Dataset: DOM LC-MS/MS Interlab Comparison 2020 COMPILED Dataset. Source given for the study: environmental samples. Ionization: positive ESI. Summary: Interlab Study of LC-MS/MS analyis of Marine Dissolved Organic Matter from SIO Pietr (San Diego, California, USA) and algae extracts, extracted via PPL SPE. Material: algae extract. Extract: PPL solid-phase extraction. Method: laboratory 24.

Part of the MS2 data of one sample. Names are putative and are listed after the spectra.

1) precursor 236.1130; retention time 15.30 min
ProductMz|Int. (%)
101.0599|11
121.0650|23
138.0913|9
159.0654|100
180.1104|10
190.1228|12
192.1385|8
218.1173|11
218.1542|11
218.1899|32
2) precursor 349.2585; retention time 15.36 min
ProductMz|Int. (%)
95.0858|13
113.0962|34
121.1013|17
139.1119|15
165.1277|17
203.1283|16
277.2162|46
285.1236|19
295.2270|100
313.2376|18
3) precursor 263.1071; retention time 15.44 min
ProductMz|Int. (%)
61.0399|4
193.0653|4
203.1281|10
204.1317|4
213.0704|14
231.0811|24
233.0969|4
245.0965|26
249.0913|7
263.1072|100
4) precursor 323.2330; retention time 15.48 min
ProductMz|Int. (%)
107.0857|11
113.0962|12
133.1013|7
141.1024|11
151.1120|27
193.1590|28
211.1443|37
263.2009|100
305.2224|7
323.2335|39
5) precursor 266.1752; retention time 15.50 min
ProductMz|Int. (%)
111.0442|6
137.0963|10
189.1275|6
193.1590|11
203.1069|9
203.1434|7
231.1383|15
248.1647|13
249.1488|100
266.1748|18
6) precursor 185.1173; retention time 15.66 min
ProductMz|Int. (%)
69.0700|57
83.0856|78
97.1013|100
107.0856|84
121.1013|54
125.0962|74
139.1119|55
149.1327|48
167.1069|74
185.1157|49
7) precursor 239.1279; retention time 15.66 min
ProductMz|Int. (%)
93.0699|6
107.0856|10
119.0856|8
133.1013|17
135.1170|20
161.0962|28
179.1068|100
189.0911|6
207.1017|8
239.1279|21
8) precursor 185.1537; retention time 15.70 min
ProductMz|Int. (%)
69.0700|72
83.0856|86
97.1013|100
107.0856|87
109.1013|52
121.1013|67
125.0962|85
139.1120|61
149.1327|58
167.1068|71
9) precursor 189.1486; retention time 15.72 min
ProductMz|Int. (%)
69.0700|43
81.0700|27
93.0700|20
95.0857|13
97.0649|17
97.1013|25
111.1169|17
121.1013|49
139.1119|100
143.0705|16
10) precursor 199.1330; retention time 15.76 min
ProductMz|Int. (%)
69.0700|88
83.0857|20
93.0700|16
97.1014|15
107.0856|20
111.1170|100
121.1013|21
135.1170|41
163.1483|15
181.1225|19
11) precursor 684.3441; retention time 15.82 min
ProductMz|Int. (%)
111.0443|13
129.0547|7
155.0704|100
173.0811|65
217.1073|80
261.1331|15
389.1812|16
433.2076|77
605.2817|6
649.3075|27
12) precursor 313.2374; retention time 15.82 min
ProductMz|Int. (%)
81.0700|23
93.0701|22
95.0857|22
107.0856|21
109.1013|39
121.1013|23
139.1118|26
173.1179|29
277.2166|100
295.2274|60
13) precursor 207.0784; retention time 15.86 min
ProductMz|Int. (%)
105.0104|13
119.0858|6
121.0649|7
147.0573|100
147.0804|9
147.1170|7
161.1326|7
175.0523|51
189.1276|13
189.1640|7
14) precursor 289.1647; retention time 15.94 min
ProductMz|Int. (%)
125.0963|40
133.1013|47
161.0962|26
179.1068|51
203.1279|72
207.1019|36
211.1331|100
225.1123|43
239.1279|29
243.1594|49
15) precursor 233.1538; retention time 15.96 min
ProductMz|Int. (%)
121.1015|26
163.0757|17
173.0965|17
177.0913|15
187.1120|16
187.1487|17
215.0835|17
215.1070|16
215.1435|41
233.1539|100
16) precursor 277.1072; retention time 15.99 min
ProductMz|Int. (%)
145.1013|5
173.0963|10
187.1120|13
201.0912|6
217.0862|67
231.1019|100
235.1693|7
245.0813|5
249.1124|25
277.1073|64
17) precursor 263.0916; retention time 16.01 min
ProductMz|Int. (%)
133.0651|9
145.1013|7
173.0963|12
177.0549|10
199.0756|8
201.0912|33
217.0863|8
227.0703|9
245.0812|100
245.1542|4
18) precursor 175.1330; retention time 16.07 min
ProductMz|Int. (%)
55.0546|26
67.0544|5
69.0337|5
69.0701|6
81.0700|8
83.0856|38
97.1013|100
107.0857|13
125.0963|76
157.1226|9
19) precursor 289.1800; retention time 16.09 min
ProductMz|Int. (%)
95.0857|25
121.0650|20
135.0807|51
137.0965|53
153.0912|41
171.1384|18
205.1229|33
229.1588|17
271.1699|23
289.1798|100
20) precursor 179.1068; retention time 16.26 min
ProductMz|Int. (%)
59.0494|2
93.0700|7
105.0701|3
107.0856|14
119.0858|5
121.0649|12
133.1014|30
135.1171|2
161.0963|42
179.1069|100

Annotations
1 (236.1130): Composition C9H18NO6+; not identified further.
Candidates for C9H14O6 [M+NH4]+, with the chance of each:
  triacetin, CC(=O)OCC(COC(C)=O)OC(C)=O, p=43%
  none of these, p=57%
Annotated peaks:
  101.0599 C5H9O2+
  121.0650 C8H9O+
  159.0654 C7H11O4+ (loss of C2H7NO2)
2 (349.2585): Likely formula C18H36O6 ([M+H]+, ion C18H37O6+).
Candidates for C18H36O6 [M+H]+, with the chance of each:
  9,10,12,13-Tetrahydroxyoctadecanoic acid, CCCCCC(O)C(O)CC(O)C(O)CCCCCCCC(=O)O, p=34%
  Tetrasclerol E, CCCC(O)C(O)CCC(O)C(O)CCCCCCCCC(=O)O, p=6%
  none of these, p=60%
Annotated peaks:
  95.0858 C7H11+
  113.0962 C7H13O+
  139.1119 C9H15O+
  165.1277 C11H17O+
  203.1283 C10H19O4+
  277.2162 C18H29O2+ (loss of H8O4)
  295.2270 C18H31O3+ (loss of 3 H2O)
  313.2376 C18H33O4+ (loss of 2 H2O)
3 (263.1071): The ion is best explained as C18H15O2+.
Annotated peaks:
  193.0653 C14H9O+ (loss of C4H6O)
  213.0704 C17H9+ (loss of CH6O2)
  231.0811 C17H11O+ (loss of CH4O)
  233.0969 C17H13O+ (loss of CH2O)
  245.0965 C18H13O+ (loss of H2O)
  249.0913 C17H13O2+ (loss of CH2)
  263.1072 precursor
4 (323.2330): Likely formula C18H30N2O3 ([M+H]+, ion C18H31N2O3+).
Annotated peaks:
  107.0857 C8H11+
  113.0962 C7H13O+
  133.1013 C10H13+
  141.1024 C7H13N2O+
  151.1120 C10H15O+
  193.1590 C13H21O+
  211.1443 C11H19N2O2+
  263.2009 C17H27O2+ (loss of CH4N2O)
  305.2224 C18H29N2O2+ (loss of H2O)
  323.2335 precursor
5 (266.1752): Composition C15H24NO3+; not identified further.
Annotated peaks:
  111.0442 C6H7O2+
  137.0963 C9H13O+
  189.1275 C13H17O+ (loss of C2H7NO2)
  193.1590 C13H21O+ (loss of C2H3NO2)
  203.1069 C13H15O2+ (loss of C2H9NO)
  203.1434 C14H19O+ (loss of CH5NO2)
  231.1383 C15H19O2+ (loss of H2O + NH3)
  248.1647 C15H22NO2+ (loss of H2O)
  249.1488 C15H21O3+ (loss of NH3)
  266.1748 precursor
6 (185.1173): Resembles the [M+H-H2O]+ spectrum of FA 13:1;O2 (m/z 227.1642); the precursor differs by -C3H6. 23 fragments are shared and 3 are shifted. That gives C10H17O3+. The formula is firmer than the structure.
Annotated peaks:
  69.0700 C5H9+
  83.0856 C6H11+
  97.1013 C7H13+ (loss of C3H4O3)
  107.0856 C8H11+ (loss of C2H6O3)
  125.0962 C8H13O+ (loss of C2H4O2)
  139.1119 C9H15O+ (loss of CH2O2)
  185.1157 precursor
7 (239.1279): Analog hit: Loliolide | CC1(C)CC(O)CC2(C)OC(=O)C=C12 | [M+H]+ | delta +42.0106 | +C2H2O. (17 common, 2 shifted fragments) So [M+H]+ of C13H18O4. Likely change: an acetyl group added. The scaffold is a hypothesis.
Annotated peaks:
  93.0699 C7H9+
  107.0856 C8H11+
  119.0856 C9H11+
  133.1013 C10H13+
  135.1170 C10H15+
  161.0962 C11H13O+ (loss of C2H6O3)
  179.1068 C11H15O2+ (loss of C2H4O2)
  239.1279 precursor
8 (185.1537): Level 3: related to the [M+H]+ ion of 5-Dodecanolide, CCCCCCCC1CCCC(=O)O1, with -CH2 (-14.0157 Da). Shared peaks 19, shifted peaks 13. Formula C11H20O2, [M+H]+. Suggests one CH2 fewer (demethylated form or lower homolog). Treat the relationship as a lead only.
Annotated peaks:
  69.0700 C5H9+
  83.0856 C6H11+
  97.1013 C7H13+ (loss of C4H8O2)
  107.0856 C8H11+ (loss of C3H10O2)
  109.1013 C8H13+ (loss of C3H8O2)
  125.0962 C8H13O+ (loss of C3H8O)
  139.1120 C9H15O+ (loss of C2H6O)
  149.1327 C11H17+ (loss of 2 H2O)
9 (189.1486): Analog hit: 10-Methoxy-10-oxodecanoic acid | COC(=O)CCCCCCCCC(=O)O | [M+H]+ | delta -27.9949 | -CO. (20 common, 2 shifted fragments) That gives C10H20O3 ([M+H]+). The scaffold is a hypothesis.
Annotated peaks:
  69.0700 C5H9+
  81.0700 C6H9+
  93.0700 C7H9+ (loss of C3H12O3)
  95.0857 C7H11+ (loss of C3H10O3)
  97.0649 C6H9O+ (loss of C4H12O2)
  97.1013 C7H13+ (loss of C3H8O3)
  111.1169 C8H15+ (loss of C2H6O3)
  139.1119 C9H15O+ (loss of CH6O2)
10 (199.1330): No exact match. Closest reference: 10-Hydroxydecanoic acid, O=C(O)CCCCCCCCCO ([M+H-H2O]+ 171.1380), shifted by +27.9949 (+CO). (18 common, 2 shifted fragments) That gives C11H19O3+. The formula is firmer than the structure.
Annotated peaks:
  69.0700 C5H9+
  83.0857 C6H11+
  93.0700 C7H9+
  107.0856 C8H11+ (loss of C3H8O3)
  111.1170 C8H15+ (loss of C3H4O3)
  135.1170 C10H15+ (loss of CH2O2 + H2O)
  181.1225 C11H17O2+ (loss of H2O)
11 (684.3441): Likely formula C30H50O16 ([M+NH4]+, ion C30H54NO16+). Likely class: Carboxylic acids and derivatives.
Annotated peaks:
  111.0443 C6H7O2+
  129.0547 C6H9O3+
  155.0704 C8H11O3+
  173.0811 C8H13O4+
  217.1073 C10H17O5+
  261.1331 C12H21O6+
  389.1812 C18H29O9+
  433.2076 C20H33O10+
  605.2817 C28H45O14+ (loss of C2H9NO2)
  649.3075 C30H49O15+ (loss of H2O + NH3)
12 (313.2374): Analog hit: FA 18:2;O3 | [M+H-H2O]+ | delta +2.0157 | +H2. 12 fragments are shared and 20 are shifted. Ion formula C18H33O4+. Reads as two more hydrogens (a reduced form). The formula is firmer than the structure.
Annotated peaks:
  81.0700 C6H9+
  93.0701 C7H9+
  95.0857 C7H11+
  107.0856 C8H11+
  109.1013 C8H13+
  139.1118 C9H15O+
  277.2166 C18H29O2+ (loss of 2 H2O)
  295.2274 C18H31O3+ (loss of H2O)
13 (207.0784): Likely formula C10H16O2 ([M+K]+, ion C10H16KO2+). This ion alone may not settle the call.
Annotated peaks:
  105.0104 C5H6K+
  119.0858 C9H11+ (loss of CH5KO2)
  121.0649 C8H9O+ (loss of C2H7KO)
  147.0573 C8H12K+ (loss of C2H4O2)
  175.0523 C9H12KO+ (loss of CH4O)
14 (289.1647): Likely formula C14H24O6 ([M+H]+, ion C14H25O6+).
Annotated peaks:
  125.0963 C8H13O+
  133.1013 C10H13+
  161.0962 C11H13O+
  179.1068 C11H15O2+
  203.1279 C10H19O4+ (loss of C4H6O2)
  207.1019 C12H15O3+ (loss of C2H10O3)
  211.1331 C12H19O3+ (loss of C2H6O3)
  225.1123 C12H17O4+ (loss of C2H8O2)
  239.1279 C13H19O4+ (loss of CH6O2)
  243.1594 C13H23O4+ (loss of CH2O2)
15 (233.1538): Composition C15H21O2+; not identified further.
Annotated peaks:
  163.0757 C10H11O2+ (loss of C5H10)
  173.0965 C12H13O+ (loss of C3H8O)
  177.0913 C11H13O2+ (loss of C4H8)
  187.1120 C13H15O+ (loss of C2H6O)
  187.1487 C14H19+ (loss of CH2O2)
  215.1435 C15H19O+ (loss of H2O)
  233.1539 precursor
16 (277.1072): Composition C15H17O5+; not identified further.
Annotated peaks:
  145.1013 C11H13+
  173.0963 C12H13O+
  187.1120 C13H15O+ (loss of C2H2O4)
  201.0912 C13H13O2+ (loss of C2H4O3)
  217.0862 C13H13O3+ (loss of C2H4O2)
  231.1019 C14H15O3+ (loss of CH2O2)
  245.0813 C14H13O4+ (loss of CH4O)
  249.1124 C14H17O4+ (loss of CO)
  277.1073 precursor
17 (263.0916): Likely formula C14H14O5 ([M+H]+, ion C14H15O5+).
Annotated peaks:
  133.0651 C9H9O+
  145.1013 C11H13+
  173.0963 C12H13O+ (loss of C2H2O4)
  177.0549 C10H9O3+ (loss of C4H6O2)
  199.0756 C13H11O2+ (loss of CH2O2 + H2O)
  201.0912 C13H13O2+ (loss of CH2O3)
  217.0863 C13H13O3+ (loss of CH2O2)
  227.0703 C14H11O3+ (loss of 2 H2O)
  245.0812 C14H13O4+ (loss of H2O)
18 (175.1330): Likely formula C9H18O3 ([M+H]+, ion C9H19O3+).
Candidates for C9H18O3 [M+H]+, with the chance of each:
  Methyl 8-hydroxyoctanoate, COC(=O)CCCCCCCO, p=25%
  CCCCCC(O)CC(=O)OC, p=3%
  none of these, p=72%
Annotated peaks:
  55.0546 C4H7+
  67.0544 C5H7+
  69.0337 C4H5O+
  69.0701 C5H9+
  81.0700 C6H9+ (loss of C3H10O3)
  83.0856 C6H11+ (loss of C3H8O3)
  97.1013 C7H13+ (loss of C2H6O3)
  107.0857 C8H11+ (loss of CH8O3)
  125.0963 C8H13O+ (loss of CH6O2)
  157.1226 C9H17O2+ (loss of H2O)
19 (289.1800): Composition C18H25O3+; not identified further.
Annotated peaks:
  95.0857 C7H11+
  121.0650 C8H9O+
  135.0807 C9H11O+
  137.0965 C9H13O+
  153.0912 C9H13O2+
  171.1384 C10H19O2+
  205.1229 C13H17O2+ (loss of C5H8O)
  229.1588 C16H21O+ (loss of C2H4O2)
  271.1699 C18H23O2+ (loss of H2O)
  289.1798 precursor
20 (179.1068): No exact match. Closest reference: Loliolide, CC1(C)CC(O)CC2(C)OC(=O)C=C12 ([M+H]+ 197.1172), shifted by -18.0106 (-H2O). 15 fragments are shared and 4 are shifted. Ion formula C11H15O2+. Likely change: water lost: an anhydro form, or an in-source dehydration ion of the same compound. The link is tentative.
Annotated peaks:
  93.0700 C7H9+ (loss of C4H6O2)
  105.0701 C8H9+ (loss of C3H6O2)
  107.0856 C8H11+ (loss of C3H4O2)
  119.0858 C9H11+ (loss of C2H4O2)
  121.0649 C8H9O+ (loss of C3H6O)
  133.1014 C10H13+ (loss of CH2O2)
  135.1171 C10H15+ (loss of CO2)
  161.0963 C11H13O+ (loss of H2O)
  179.1069 precursor
